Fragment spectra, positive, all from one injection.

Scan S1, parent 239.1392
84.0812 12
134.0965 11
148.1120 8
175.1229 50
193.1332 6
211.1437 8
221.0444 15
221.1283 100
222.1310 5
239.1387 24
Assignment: Ion C12H19N2O3+, likely [M+H]+ of C12H18N2O3; structure open. Confidence 0.72. RT = 134 s.
Peak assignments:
239.1387 = precursor
221.1283 = C12H17N2O2+ (H2O lost)
211.1437 = C11H19N2O2+ (CO lost)
193.1332 = C11H17N2O+ (CH2O2 lost)
175.1229 = C11H15N2+ (CH2O2 + H2O lost)
148.1120 = C10H14N+ (C2H5NO3 lost)
134.0965 = C9H12N+
84.0812 = C5H10N+

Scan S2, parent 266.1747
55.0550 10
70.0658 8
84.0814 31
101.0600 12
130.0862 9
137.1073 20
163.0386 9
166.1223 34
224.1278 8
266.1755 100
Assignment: The ion is C15H24NO3+. Confidence 0.96. RT = 139 s.
Peak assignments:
266.1755 = precursor
224.1278 = C12H18NO3+ (C3H6 lost)
166.1223 = C10H16NO+
130.0862 = C6H12NO2+
101.0600 = C5H9O2+
84.0814 = C5H10N+
70.0658 = C4H8N+
55.0550 = C4H7+

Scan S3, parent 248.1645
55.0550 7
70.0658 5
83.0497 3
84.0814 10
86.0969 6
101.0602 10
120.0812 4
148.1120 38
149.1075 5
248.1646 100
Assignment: The ion is C15H22NO2+. Confidence 1.00. RT = 144 s.
Peak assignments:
248.1646 = precursor
148.1120 = C10H14N+
120.0812 = C8H10N+
101.0602 = C5H9O2+
86.0969 = C5H12N+
84.0814 = C5H10N+
83.0497 = C5H7O+
70.0658 = C4H8N+
55.0550 = C4H7+

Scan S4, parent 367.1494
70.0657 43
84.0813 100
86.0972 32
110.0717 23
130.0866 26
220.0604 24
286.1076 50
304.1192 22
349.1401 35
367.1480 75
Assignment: Unassigned. RT = 144 s

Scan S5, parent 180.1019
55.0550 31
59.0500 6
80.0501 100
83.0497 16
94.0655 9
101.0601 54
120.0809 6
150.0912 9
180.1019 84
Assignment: The ion is C10H14NO2+. May be an in-source fragment. Confidence 1.00. RT = 137 s.
Peak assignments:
180.1019 = precursor
150.0912 = C9H12NO+ (CH2O lost)
120.0809 = C8H10N+ (C2H4O2 lost)
101.0601 = C5H9O2+ (C5H5N lost)
94.0655 = C6H8N+ (C4H6O2 lost)
83.0497 = C5H7O+ (C5H7NO lost)
80.0501 = C5H6N+
59.0500 = C3H7O+
55.0550 = C4H7+

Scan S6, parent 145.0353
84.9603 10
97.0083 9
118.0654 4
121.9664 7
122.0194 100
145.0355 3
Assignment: Unknown. RT = 116 s

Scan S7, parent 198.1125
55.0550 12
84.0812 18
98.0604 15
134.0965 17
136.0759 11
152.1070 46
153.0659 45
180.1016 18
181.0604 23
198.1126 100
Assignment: The ion is C10H16NO3+. Confidence 0.98. RT = 135 s.
Peak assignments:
198.1126 = precursor
180.1016 = C10H14NO2+ (H2O lost)
152.1070 = C9H14NO+ (CH2O2 lost)
136.0759 = C8H10NO+ (C2H6O2 lost)
134.0965 = C9H12N+ (CH2O2 + H2O lost)
98.0604 = C5H8NO+
84.0812 = C5H10N+
55.0550 = C4H7+

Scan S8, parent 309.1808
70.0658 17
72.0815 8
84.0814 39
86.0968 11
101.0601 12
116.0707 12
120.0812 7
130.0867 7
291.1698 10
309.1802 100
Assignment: Ion formula probably C16H25N2O4+. Confidence 0.67. RT = 131 s.
Peak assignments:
309.1802 = precursor
291.1698 = C16H23N2O3+ (H2O lost)
130.0867 = C6H12NO2+
120.0812 = C8H10N+
116.0707 = C5H10NO2+
101.0601 = C5H9O2+
86.0968 = C5H12N+
84.0814 = C5H10N+
72.0815 = C4H10N+
70.0658 = C4H8N+

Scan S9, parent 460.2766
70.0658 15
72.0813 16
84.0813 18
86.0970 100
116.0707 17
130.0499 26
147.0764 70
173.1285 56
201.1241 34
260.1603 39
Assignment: Ion C20H38N5O7+, likely [M+H]+ of C20H37N5O7; structure open. Confidence 0.96. RT = 145 s.
Peak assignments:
260.1603 = C11H22N3O4+
201.1241 = C9H17N2O3+
173.1285 = C8H17N2O2+
147.0764 = C5H11N2O3+
130.0499 = C5H8NO3+
116.0707 = C5H10NO2+
86.0970 = C5H12N+
84.0813 = C5H10N+
72.0813 = C4H10N+
70.0658 = C4H8N+

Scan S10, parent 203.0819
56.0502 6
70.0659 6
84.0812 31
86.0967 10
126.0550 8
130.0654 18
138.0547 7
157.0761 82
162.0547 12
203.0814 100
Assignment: The ion is C11H11N2O2+. Confidence 0.99. RT = 137 s.
Peak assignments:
203.0814 = precursor
162.0547 = C9H8NO2+ (C2H3N lost)
157.0761 = C10H9N2+ (CH2O2 lost)
138.0547 = C7H8NO2+ (C4H3N lost)
130.0654 = C9H8N+ (C2H3NO2 lost)
126.0550 = C6H8NO2+ (C5H3N lost)
56.0502 = C3H6N+

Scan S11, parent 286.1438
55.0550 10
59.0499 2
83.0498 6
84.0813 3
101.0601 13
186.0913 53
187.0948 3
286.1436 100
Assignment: The ion is C17H20NO3+. Confidence 1.00. RT = 129 s.
Peak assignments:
286.1436 = precursor
186.0913 = C12H12NO+
101.0601 = C5H9O2+
84.0813 = C5H10N+
83.0498 = C5H7O+
59.0499 = C3H7O+
55.0550 = C4H7+

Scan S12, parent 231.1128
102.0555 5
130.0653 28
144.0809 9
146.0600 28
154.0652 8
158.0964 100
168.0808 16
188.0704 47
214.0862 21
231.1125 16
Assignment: Level 2: Tetrahydroharman-3-carboxylic acid | C13H14N2O2 | [M+H]+ | CC1NC(C(=O)O)Cc2c1[nH]c1ccccc21. RT = 106 s.
Peak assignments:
231.1125 = precursor
214.0862 = C13H12NO2+ (NH3 lost)
188.0704 = C11H10NO2+ (C2H5N lost)
168.0808 = C12H10N+ (CH5NO2 lost)
158.0964 = C11H12N+ (C2H3NO2 lost)
154.0652 = C11H8N+ (C2H7NO2 lost)
146.0600 = C9H8NO+ (C4H7NO lost)
144.0809 = C10H10N+ (C3H5NO2 lost)
130.0653 = C9H8N+ indolylmethyl (quinolinium)
102.0555 = C4H8NO2+

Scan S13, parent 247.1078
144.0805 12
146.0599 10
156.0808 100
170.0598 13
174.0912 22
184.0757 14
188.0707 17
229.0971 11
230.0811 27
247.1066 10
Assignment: Ion C13H15N2O3+, likely [M+H]+ of C13H14N2O3; structure open. Confidence 0.95. RT = 81 s.
Candidates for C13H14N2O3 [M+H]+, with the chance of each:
O=C(O)C1Cc2c([nH]c3ccccc23)C(CO)N1 43%
2-amino-5-(1H-indol-3-yl)-4-oxopentanoic acid, NC(CC(=O)Cc1c[nH]c2ccccc12)C(=O)O 4%
not listed 53%
Peak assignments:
247.1066 = precursor
230.0811 = C13H12NO3+ (NH3 lost)
229.0971 = C13H13N2O2+ (H2O lost)
188.0707 = C11H10NO2+ (C2H5NO lost)
184.0757 = C12H10NO+ (CH5NO2 lost)
174.0912 = C11H12NO+ (C2H3NO2 lost)
170.0598 = C11H8NO+ (C2H7NO2 lost)
156.0808 = C11H10N+ (C2H5NO3 lost)
146.0599 = C9H8NO+
144.0805 = C10H10N+

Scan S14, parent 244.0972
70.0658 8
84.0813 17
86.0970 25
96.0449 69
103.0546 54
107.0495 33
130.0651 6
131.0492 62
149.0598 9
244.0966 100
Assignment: The ion is C14H14NO3+. Confidence 0.94. RT = 128 s.
Candidates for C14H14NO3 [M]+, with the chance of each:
2-(3-hydroxypyridin-1-ium-1-yl)-3-phenylpropanoate, O=C(O)C(Cc1ccccc1)[n+]1cccc(O)c1 30%
not listed 70%
Peak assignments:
244.0966 = precursor
149.0598 = C9H9O2+ (C5H5NO lost)
131.0492 = C9H7O+
130.0651 = C9H8N+
107.0495 = C7H7O+
103.0546 = C8H7+
96.0449 = C5H6NO+
70.0658 = C4H8N+

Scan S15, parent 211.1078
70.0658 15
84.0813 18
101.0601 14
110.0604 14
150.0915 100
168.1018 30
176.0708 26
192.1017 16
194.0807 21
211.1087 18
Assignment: The ion is C10H15N2O3+. Confidence 1.00. RT = 115 s.
Peak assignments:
211.1087 = precursor
194.0807 = C10H12NO3+ (NH3 lost)
176.0708 = C10H10NO2+ (H2O + NH3 lost)
168.1018 = C9H14NO2+ (HNCO lost)
150.0915 = C9H12NO+ (CH3NO2 lost)
110.0604 = C6H8NO+
101.0601 = C5H9O2+
84.0813 = C5H10N+
70.0658 = C4H8N+

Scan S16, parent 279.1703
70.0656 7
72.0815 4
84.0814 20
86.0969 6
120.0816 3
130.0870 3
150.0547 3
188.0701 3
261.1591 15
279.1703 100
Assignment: Ion formula probably C15H23N2O3+. Confidence 0.53. RT = 126 s.
Peak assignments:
279.1703 = precursor
261.1591 = C15H21N2O2+ (H2O lost)
150.0547 = C8H8NO2+
130.0870 = C6H12NO2+
120.0816 = C8H10N+
86.0969 = C5H12N+
84.0814 = C5H10N+
72.0815 = C4H10N+
70.0656 = C4H8N+

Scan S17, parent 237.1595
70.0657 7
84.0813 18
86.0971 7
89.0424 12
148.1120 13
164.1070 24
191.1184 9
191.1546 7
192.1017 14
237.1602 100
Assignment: The ion is C13H21N2O2+. Confidence 0.96. RT = 141 s.
Peak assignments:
237.1602 = precursor
192.1017 = C11H14NO2+ (C2H7N lost)
191.1546 = C12H19N2+ (CH2O2 lost)
191.1184 = C11H15N2O+ (C2H6O lost)
164.1070 = C10H14NO+ (C3H7NO lost)
148.1120 = C10H14N+ (C3H7NO2 lost)
86.0971 = C5H12N+
84.0813 = C5H10N+
70.0657 = C4H8N+

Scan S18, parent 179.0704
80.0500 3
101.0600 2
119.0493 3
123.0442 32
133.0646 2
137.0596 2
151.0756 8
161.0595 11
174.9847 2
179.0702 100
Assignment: Ion C10H11O3+, likely [M+H]+ of C10H10O3; structure open. Confidence 0.92. RT = 129 s.
Candidates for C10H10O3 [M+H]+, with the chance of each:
5,6-dihydroxy-2-methyl-2,3-dihydroinden-1-one, CC1Cc2cc(O)c(O)cc2C1=O 17%
3-(3,4-dihydroxyphenyl)-2-methylprop-2-enal, CC(C=O)=Cc1ccc(O)c(O)c1 4%
6,7-dihydroxy-3,4-dihydro-2H-naphthalen-1-one, O=C1CCCc2cc(O)c(O)cc21 3%
not listed 76%
Peak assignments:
179.0702 = precursor
161.0595 = C10H9O2+ (H2O lost)
151.0756 = C9H11O2+ (CO lost)
137.0596 = C8H9O2+ (C2H2O lost)
133.0646 = C9H9O+ (CH2O2 lost)
123.0442 = C7H7O2+ (C3H4O lost)
119.0493 = C8H7O+ (C2H4O2 lost)

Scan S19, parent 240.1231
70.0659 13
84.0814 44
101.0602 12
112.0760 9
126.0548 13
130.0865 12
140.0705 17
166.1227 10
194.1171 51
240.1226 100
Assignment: The ion is C12H18NO4+. Class: Carboxylic acids and derivatives. Confidence 1.00. RT = 143 s.
Peak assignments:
240.1226 = precursor
194.1171 = C11H16NO2+ (CH2O2 lost)
166.1227 = C10H16NO+ (C2H2O3 lost)
140.0705 = C7H10NO2+
130.0865 = C6H12NO2+
126.0548 = C6H8NO2+
112.0760 = C6H10NO+
101.0602 = C5H9O2+
84.0814 = C5H10N+
70.0659 = C4H8N+

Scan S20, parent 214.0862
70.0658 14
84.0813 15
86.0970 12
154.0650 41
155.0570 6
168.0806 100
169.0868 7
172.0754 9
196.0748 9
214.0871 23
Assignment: Ion C13H12NO2+, likely [M+H]+ of C13H11NO2; structure open. Confidence 0.71. RT = 114 s.
Peak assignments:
214.0871 = precursor
172.0754 = C11H10NO+ (C2H2O lost)
168.0806 = C12H10N+ (CH2O2 lost)
154.0650 = C11H8N+ (C2H4O2 lost)

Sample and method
Organism or sample type: Rattus norvegicus
Acquired on: Q Exactive
Study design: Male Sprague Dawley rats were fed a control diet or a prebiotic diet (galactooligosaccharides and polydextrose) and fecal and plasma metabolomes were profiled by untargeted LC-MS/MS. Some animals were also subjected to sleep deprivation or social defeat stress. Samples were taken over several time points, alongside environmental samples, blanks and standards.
Run details: method: C18 reverse phase, positive mode, Q Exactive; extract: methanol-water methanol-water (1:1); treatment: control diet; material: feces; time: time point 1; latitude and longitude as deposited: 42.06 N, 87.67 W; strain: Sprague Dawley
Title: ONR Primary - Stool and Plasma
Repository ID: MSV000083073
